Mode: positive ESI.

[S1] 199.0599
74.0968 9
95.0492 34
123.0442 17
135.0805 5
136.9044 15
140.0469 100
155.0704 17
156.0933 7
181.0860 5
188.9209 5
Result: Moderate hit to Syringic acid, COc1cc(C(=O)O)cc(OC)c1O; C9H10O5 as [M+H]+. The formula is firmer than the structure. Class: Benzenoids > Benzene and substituted derivatives. Observed at 95 s.
Peak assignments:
- 95.0492 C6H7O+
- 123.0442 C7H7O2+ (loss of C2H4O3)
- 140.0469 C7H8O3+•
- 155.0704 C8H11O3+ (loss of CO2)

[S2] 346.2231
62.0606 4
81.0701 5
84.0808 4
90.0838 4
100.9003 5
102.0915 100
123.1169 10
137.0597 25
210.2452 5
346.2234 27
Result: Likely formula C17H31NO6 ([M+H]+, ion C17H32NO6+). Confidence 0.95. Observed at 59 s.
Peak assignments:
- 62.0606 C2H8NO+
- 81.0701 C6H9+
- 84.0808 C5H10N+
- 102.0915 C5H12NO+
- 123.1169 C9H15+
- 137.0597 C8H9O2+
- 346.2234 precursor
Structure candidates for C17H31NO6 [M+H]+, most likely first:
- CC1(C)CC(OC(=O)CCC(=O)OCCO)CC(C)(C)N1CCO (in silico): 16%
- CC1(C)CC(OCCOC(=O)CCC(=O)O)CC(C)(C)N1CCO (in silico): 5%
- not listed: 79%

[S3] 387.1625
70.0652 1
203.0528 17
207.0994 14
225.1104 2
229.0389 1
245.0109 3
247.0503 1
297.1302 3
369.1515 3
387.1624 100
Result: Likely formula C16H28O9 ([M+Na]+, ion C16H28NaO9+). Confidence 0.98. Observed at 72 s.
Peak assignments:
- 203.0528 C6H12NaO6+
- 207.0994 C10H16NaO3+
- 225.1104 C10H18NaO4+
- 297.1302 C13H22NaO6+ (loss of C3H6O3)
- 369.1515 C16H26NaO8+ (loss of H2O)
- 387.1624 precursor

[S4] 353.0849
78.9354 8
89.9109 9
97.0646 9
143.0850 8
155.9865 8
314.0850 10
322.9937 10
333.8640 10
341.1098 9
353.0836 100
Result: Not annotated. Observed at 61 s.

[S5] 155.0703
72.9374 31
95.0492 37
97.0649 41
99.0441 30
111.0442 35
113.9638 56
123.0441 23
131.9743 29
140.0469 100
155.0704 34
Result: Likely formula C8H10O3 ([M+H]+, ion C8H11O3+). Class: Phenols. Confidence 0.96. Observed at 68 s.
Peak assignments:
- 95.0492 C6H7O+ (loss of C2H4O2)
- 97.0649 C6H9O+ (loss of C2H2O2)
- 99.0441 C5H7O2+ (loss of C3H4O)
- 111.0442 C6H7O2+ (loss of C2H4O)
- 123.0441 C7H7O2+ (loss of CH4O)
- 140.0469 C7H8O3+•
- 155.0704 precursor
Structure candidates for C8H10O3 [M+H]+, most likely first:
- Syringol, COc1cccc(OC)c1O: 35%
- 2,5-Dimethoxyphenol, COc1ccc(OC)c(O)c1: 6%
- 2,4-Dimethoxyphenol, COc1ccc(O)c(OC)c1: 4%
- not listed: 55%

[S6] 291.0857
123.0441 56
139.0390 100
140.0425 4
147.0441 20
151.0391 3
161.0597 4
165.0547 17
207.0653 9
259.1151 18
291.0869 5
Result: Putatively epicatechin (C15H14O6, [M+H]+): Oc1cc(O)c2c(c1)OC(c1ccc(O)c(O)c1)C(O)C2 Ambiguous: 3`,4,4`,5,7-Pentahydroxyflavan (Oc1cc(O)c2c(c1)OC(c1ccc(O)c(O)c1)CC2O) fits too. Belongs to Flavonoids. Observed at 76 s.
Peak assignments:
- 123.0441 C7H7O2+
- 139.0390 C7H7O3+
- 147.0441 C9H7O2+
- 151.0391 C8H7O3+
- 161.0597 C10H9O2+
- 165.0547 C9H9O3+
- 207.0653 C11H11O4+ (loss of C4H4O2)
- 291.0869 precursor

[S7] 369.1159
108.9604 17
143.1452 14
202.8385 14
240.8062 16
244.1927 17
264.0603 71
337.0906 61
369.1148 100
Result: Unassigned. Observed at 85 s.

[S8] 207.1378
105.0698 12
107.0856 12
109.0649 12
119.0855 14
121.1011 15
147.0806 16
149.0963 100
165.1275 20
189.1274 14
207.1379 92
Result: Ion formula C13H19O2+; adduct and structure open. Confidence 1.00. Observed at 79 s.
Peak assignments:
- 105.0698 C8H9+
- 107.0856 C8H11+
- 109.0649 C7H9O+ (loss of C6H10O)
- 119.0855 C9H11+ (loss of C4H8O2)
- 121.1011 C9H13+ (loss of C4H6O2)
- 147.0806 C10H11O+ (loss of C3H8O)
- 149.0963 C10H13O+ (loss of C3H6O)
- 165.1275 C11H17O+ (loss of C2H2O)
- 189.1274 C13H17O+ (loss of H2O)
- 207.1379 precursor

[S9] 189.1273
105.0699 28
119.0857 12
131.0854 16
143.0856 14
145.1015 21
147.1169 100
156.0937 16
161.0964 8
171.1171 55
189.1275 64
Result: Ion formula C13H17O+; adduct and structure open. Confidence 1.00. Observed at 62 s.
Peak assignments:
- 105.0699 C8H9+ (loss of C5H8O)
- 119.0857 C9H11+ (loss of C4H6O)
- 131.0854 C10H11+ (loss of C3H6O)
- 143.0856 C11H11+ (loss of C2H6O)
- 145.1015 C11H13+ (loss of C2H4O)
- 147.1169 C11H15+ (loss of C2H2O)
- 156.0937 C12H12+•
- 161.0964 C11H13O+ (loss of C2H4)
- 171.1171 C13H15+ (loss of H2O)
- 189.1275 precursor

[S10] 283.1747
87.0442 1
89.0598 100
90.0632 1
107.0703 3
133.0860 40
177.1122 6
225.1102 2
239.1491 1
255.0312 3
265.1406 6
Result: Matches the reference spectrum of Hexaethylene glycol. Formula C12H26O7, ion [M+H]+, structure OCCOCCOCCOCCOCCOCCO. (Organic oxygen compounds > Organooxygen compounds). Observed at 96 s.
Peak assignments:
- 87.0442 C4H7O2+
- 89.0598 C4H9O2+ (piece *CCOCCO)
- 133.0860 C6H13O3+ (piece *CCOCCOCCO)
- 177.1122 C8H17O4+ (piece *CCOCCOCCOCCO)
- 239.1491 C10H23O6+ (loss of C2H4O)

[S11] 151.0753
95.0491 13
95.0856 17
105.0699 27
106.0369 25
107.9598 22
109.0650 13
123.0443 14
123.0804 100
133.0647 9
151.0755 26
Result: Ion formula C9H11O2+; adduct and structure open. Confidence 1.00. Observed at 87 s.
Peak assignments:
- 95.0491 C6H7O+ (loss of C3H4O)
- 95.0856 C7H11+ (loss of C2O2)
- 105.0699 C8H9+ (loss of CH2O2)
- 109.0650 C7H9O+ (loss of C2H2O)
- 123.0443 C7H7O2+ (loss of C2H4)
- 133.0647 C9H9O+ (loss of H2O)
- 151.0755 precursor
Structure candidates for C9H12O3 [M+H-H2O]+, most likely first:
- 4-(cyclopenten-1-yl)-4-oxobutanoic acid, O=C(O)CCC(=O)C1=CCCC1: 12%
- 3-(4-oxocyclohex-2-en-1-yl)propanoic acid, O=C(O)CCC1C=CC(=O)CC1: 8%
- not listed: 80%

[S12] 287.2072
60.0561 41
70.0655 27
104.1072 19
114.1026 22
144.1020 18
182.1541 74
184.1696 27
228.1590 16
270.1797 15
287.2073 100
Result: Likely formula C13H26N4O3 ([M+H]+, ion C13H27N4O3+). Class: Carboxylic acids and derivatives. Confidence 0.95. Observed at 68 s.
Peak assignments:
- 70.0655 C4H8N+
- 104.1072 C5H14NO+
- 114.1026 C5H12N3+
- 144.1020 C7H14NO2+
- 182.1541 C11H20NO+
- 184.1696 C11H22NO+
- 228.1590 C12H22NO3+ (loss of CH5N3)
- 287.2073 precursor

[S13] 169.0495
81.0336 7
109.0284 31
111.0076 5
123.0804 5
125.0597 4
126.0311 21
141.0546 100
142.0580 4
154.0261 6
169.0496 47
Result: Likely formula C8H8O4 ([M+H]+, ion C8H9O4+). Confidence 0.84. Observed at 85 s.
Peak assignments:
- 81.0336 C5H5O+ (loss of C3H4O3)
- 109.0284 C6H5O2+ (loss of C2H4O2)
- 111.0076 C5H3O3+ (loss of C3H6O)
- 125.0597 C7H9O2+ (loss of CO2)
- 126.0311 C6H6O3+•
- 141.0546 C7H9O3+ (loss of CO)
- 169.0496 precursor
Structure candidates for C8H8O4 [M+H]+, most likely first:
- 2,6-Dimethoxyquinone, COC1=CC(=O)C=C(OC)C1=O: 30%
- 2,5-Dimethoxy-1,4-benzoquinone, COC1=CC(=O)C(OC)=CC1=O: 17%
- 4,5-dimethoxycyclohexa-3,5-diene-1,2-dione, COC1=CC(=O)C(=O)C=C1OC: 9%
- 3,5-dimethoxycyclohexa-3,5-diene-1,2-dione, COC1=CC(=O)C(=O)C(OC)=C1: 5%
- not listed: 39%

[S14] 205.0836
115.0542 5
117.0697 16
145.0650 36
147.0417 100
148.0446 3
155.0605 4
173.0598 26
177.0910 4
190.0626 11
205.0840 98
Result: Ion formula C10H14NaO3+; adduct and structure open. Confidence 0.96. Observed at 75 s.
Peak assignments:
- 115.0542 C9H7+ (loss of CH7NaO3)
- 117.0697 C9H9+ (loss of CH5NaO3)
- 145.0650 C10H9O+ (loss of H5NaO2)
- 147.0417 C7H8NaO2+ (loss of C3H6O)
- 205.0840 precursor
Structure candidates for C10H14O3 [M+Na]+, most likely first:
- 2,2,6-trimethyl-7,7a-dihydro-3aH-1,3-benzodioxol-4-one, CC1=CC(=O)C2OC(C)(C)OC2C1: 8%
- 2,2-dimethyl-4,4a,8,8a-tetrahydro-1,3-benzodioxin-5-one, CC1(C)OCC2C(=O)C=CCC2O1: 5%
- 2,2,3a-trimethyl-4,7a-dihydro-1,3-benzodioxol-5-one, CC1(C)OC2C=CC(=O)CC2(C)O1: 4%
- 2,2,7a-trimethyl-3a,4-dihydro-1,3-benzodioxol-5-one, CC1(C)OC2CC(=O)C=CC2(C)O1: 4%
- not listed: 79%

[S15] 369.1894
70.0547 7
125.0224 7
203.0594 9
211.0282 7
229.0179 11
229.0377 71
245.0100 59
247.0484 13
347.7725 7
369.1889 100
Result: Not annotated. Observed at 73 s.

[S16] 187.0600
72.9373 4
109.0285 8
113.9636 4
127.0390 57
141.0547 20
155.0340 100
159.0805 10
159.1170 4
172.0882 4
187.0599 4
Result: Likely formula C8H10O5 ([M+H]+, ion C8H11O5+). Confidence 0.94. Observed at 91 s.
Peak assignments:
- 109.0285 C6H5O2+ (loss of C2H6O3)
- 127.0390 C6H7O3+ (loss of C2H4O2)
- 141.0547 C7H9O3+ (loss of CH2O2)
- 155.0340 C7H7O4+ (loss of CH4O)
- 187.0599 precursor
Structure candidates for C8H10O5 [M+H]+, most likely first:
- 5,6-dimethoxybenzene-1,2,4-triol, COc1c(O)cc(O)c(O)c1OC: 8%
- 3,6-dimethoxybenzene-1,2,4-triol, COc1cc(O)c(OC)c(O)c1O (in silico): 7%
- 2,4-dimethoxybenzene-1,3,5-triol, COc1c(O)cc(O)c(OC)c1O: 4%
- 4R-Talactone B, COC(=O)CC1=C(O)C(=O)OC1C: 4%
- not listed: 77%

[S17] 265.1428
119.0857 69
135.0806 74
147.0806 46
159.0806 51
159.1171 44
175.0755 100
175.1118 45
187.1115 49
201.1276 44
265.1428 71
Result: Ion formula C15H21O4+; adduct and structure open. Confidence 1.00. Observed at 88 s.
Peak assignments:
- 119.0857 C9H11+
- 135.0806 C9H11O+
- 147.0806 C10H11O+
- 159.0806 C11H11O+
- 159.1171 C12H15+
- 175.0755 C11H11O2+ (loss of C4H10O2)
- 175.1118 C12H15O+ (loss of C3H6O3)
- 187.1115 C13H15O+ (loss of C2H6O3)
- 201.1276 C14H17O+ (loss of CH2O2 + H2O)
- 265.1428 precursor

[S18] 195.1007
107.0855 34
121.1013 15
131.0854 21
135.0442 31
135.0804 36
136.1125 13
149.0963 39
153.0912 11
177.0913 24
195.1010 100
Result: Ion formula C11H15O3+; adduct and structure open. Confidence 0.92. Observed at 80 s.
Peak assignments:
- 107.0855 C8H11+ (loss of C3H4O3)
- 121.1013 C9H13+ (loss of C2H2O3)
- 131.0854 C10H11+ (loss of CH2O2 + H2O)
- 135.0442 C8H7O2+ (loss of C3H8O)
- 135.0804 C9H11O+ (loss of C2H4O2)
- 149.0963 C10H13O+ (loss of CH2O2)
- 153.0912 C9H13O2+ (loss of C2H2O)
- 177.0913 C11H13O2+ (loss of H2O)
- 195.1010 precursor

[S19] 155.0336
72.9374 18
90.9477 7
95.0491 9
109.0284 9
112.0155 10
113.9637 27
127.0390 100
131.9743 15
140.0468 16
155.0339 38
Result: Likely formula C7H6O4 ([M+H]+, ion C7H7O4+). Confidence 0.95. Observed at 100 s.
Peak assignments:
- 109.0284 C6H5O2+ (loss of CH2O2)
- 127.0390 C6H7O3+ (loss of CO)
- 155.0339 precursor

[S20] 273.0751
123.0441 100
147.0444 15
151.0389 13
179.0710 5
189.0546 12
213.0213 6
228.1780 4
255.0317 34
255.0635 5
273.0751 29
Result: Ion formula C15H13O5+; adduct and structure open. Confidence 1.00. Observed at 88 s.
Peak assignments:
- 123.0441 C7H7O2+
- 147.0444 C9H7O2+
- 151.0389 C8H7O3+
- 189.0546 C11H9O3+ (loss of C4H4O2)
- 273.0751 precursor

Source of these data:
Acquired on: Q Exactive
Method: C18 RP-UHPLC Q Exactive positive
Run type: blank
Dataset: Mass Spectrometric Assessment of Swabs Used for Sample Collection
